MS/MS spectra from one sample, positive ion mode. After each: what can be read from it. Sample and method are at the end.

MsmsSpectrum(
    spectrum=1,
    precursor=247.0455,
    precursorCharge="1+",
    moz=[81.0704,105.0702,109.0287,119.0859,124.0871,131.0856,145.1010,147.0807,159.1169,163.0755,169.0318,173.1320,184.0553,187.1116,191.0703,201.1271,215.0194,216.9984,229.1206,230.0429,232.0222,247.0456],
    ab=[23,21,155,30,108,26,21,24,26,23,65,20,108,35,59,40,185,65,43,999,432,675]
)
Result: Likely formula C10H14O3S2 ([M+H]+, ion C10H15O3S2+). Elutes at 6.5 min.
Fragment ions: 247.0456 precursor; 232.0222 C9H12O3S2+•; 230.0429 C10H14O2S2+•; 216.9984 C8H9O3S2+ loss of C2H6; 215.0194 C9H11O2S2+ loss of CH4O; 184.0553 C9H12O2S+•; 169.0318 C8H9O2S+ loss of C2H6OS; 109.0287 C6H5O2+
Possible structures for C10H14O3S2 [M+H]+ (probability): COc1cc([S+](C)[O-])c(OC)cc1SC (in silico) (0.18); other (0.82)

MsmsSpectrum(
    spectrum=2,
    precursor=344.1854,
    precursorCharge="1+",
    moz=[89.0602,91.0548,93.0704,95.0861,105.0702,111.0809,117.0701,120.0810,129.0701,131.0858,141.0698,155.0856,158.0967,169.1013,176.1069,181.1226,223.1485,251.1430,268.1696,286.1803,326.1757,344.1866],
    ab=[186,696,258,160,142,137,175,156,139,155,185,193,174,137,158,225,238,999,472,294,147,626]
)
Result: Ion formula C20H26NO4+; adduct and structure open. Elutes at 6.5 min.
Fragment ions: 344.1866 precursor; 326.1757 C20H24NO3+ loss of H2O; 286.1803 C18H24NO2+ loss of C2H2O2; 268.1696 C18H22NO+ loss of C2H4O3; 251.1430 C18H19O+ loss of C2H7NO3; 223.1485 C17H19+; 181.1226 C11H17O2+; 176.1069 C11H14NO+; 169.1013 C13H13+; 158.0967 C11H12N+; 155.0856 C12H11+; 141.0698 C11H9+; 129.0701 C10H9+; 120.0810 C8H10N+; 117.0701 C9H9+; 111.0809 C7H11O+; 105.0702 C8H9+; 95.0861 C7H11+; 93.0704 C7H9+; 91.0548 C7H7+

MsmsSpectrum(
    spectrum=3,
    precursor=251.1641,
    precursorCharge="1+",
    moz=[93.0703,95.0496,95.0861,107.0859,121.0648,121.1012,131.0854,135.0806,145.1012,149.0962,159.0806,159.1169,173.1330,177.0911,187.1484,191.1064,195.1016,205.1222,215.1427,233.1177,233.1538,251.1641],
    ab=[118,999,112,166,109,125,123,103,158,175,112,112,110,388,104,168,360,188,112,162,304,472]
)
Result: Likely formula C15H22O3 ([M+H]+, ion C15H23O3+). Elutes at 6.3 min.
Fragment ions: 251.1641 precursor; 233.1538 C15H21O2+ loss of H2O; 215.1427 C15H19O+ loss of 2 H2O; 205.1222 C13H17O2+ loss of C2H6O; 195.1016 C11H15O3+ loss of C4H8; 191.1064 C12H15O2+ loss of C3H8O; 187.1484 C14H19+ loss of CH2O2 + H2O; 177.0911 C11H13O2+ loss of C4H10O; 173.1330 C13H17+ loss of C2H6O3; 159.1169 C12H15+ loss of C3H8O3; 149.0962 C10H13O+; 121.0648 C8H9O+; 107.0859 C8H11+; 95.0861 C7H11+; 95.0496 C6H7O+; 93.0703 C7H9+

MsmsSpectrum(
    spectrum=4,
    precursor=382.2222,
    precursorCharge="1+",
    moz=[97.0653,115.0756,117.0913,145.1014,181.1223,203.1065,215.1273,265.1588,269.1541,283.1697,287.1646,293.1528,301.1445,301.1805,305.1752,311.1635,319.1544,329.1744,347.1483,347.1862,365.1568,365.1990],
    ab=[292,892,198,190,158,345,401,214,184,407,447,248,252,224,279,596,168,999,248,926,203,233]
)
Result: Likely formula C20H28O6 ([M+NH4]+, ion C20H32NO6+). Elutes at 6.4 min.
Fragment ions: 347.1862 C20H27O5+ loss of H2O + NH3; 329.1744 C20H25O4+ loss of 2 H2O + NH3; 319.1544 C18H23O5+ loss of C2H9NO; 311.1635 C20H23O3+ loss of H9NO3; 305.1752 C18H25O4+ loss of C2H7NO2; 301.1805 C19H25O3+ loss of CH7NO3; 301.1445 C18H21O4+ loss of C2H11NO2; 287.1646 C18H23O3+ loss of C2H9NO3; 283.1697 C19H23O2+ loss of CH9NO4; 269.1541 C18H21O2+; 265.1588 C19H21O+; 215.1273 C11H19O4+; 203.1065 C13H15O2+; 181.1223 C11H17O2+; 117.0913 C6H13O2+; 115.0756 C6H11O2+; 97.0653 C6H9O+

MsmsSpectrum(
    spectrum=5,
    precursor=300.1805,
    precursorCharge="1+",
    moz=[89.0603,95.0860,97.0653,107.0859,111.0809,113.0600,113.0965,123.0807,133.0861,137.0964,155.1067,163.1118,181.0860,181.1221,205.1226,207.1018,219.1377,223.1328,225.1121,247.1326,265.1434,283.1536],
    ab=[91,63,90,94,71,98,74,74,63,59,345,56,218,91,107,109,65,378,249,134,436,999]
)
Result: Likely formula C15H22O5 ([M+NH4]+, ion C15H26NO5+). Elutes at 6.4 min.
Fragment ions: 283.1536 C15H23O5+ loss of NH3; 265.1434 C15H21O4+ loss of H2O + NH3; 247.1326 C15H19O3+ loss of 2 H2O + NH3; 225.1121 C12H17O4+ loss of C3H9NO; 223.1328 C13H19O3+ loss of C2H7NO2; 219.1377 C14H19O2+ loss of CH7NO3; 207.1018 C12H15O3+ loss of C3H11NO2; 205.1226 C13H17O2+ loss of C2H9NO3; 181.1221 C11H17O2+; 181.0860 C10H13O3+; 163.1118 C11H15O+; 155.1067 C9H15O2+; 137.0964 C9H13O+; 113.0965 C7H13O+; 113.0600 C6H9O2+; 111.0809 C7H11O+; 107.0859 C8H11+; 97.0653 C6H9O+; 95.0860 C7H11+; 89.0603 C4H9O2+

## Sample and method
Source given for the study: environmental samples
Instrument: Q Exactive
Material: seawater dissolved organic matter
Method: IODA acquisition, positive mode
Project: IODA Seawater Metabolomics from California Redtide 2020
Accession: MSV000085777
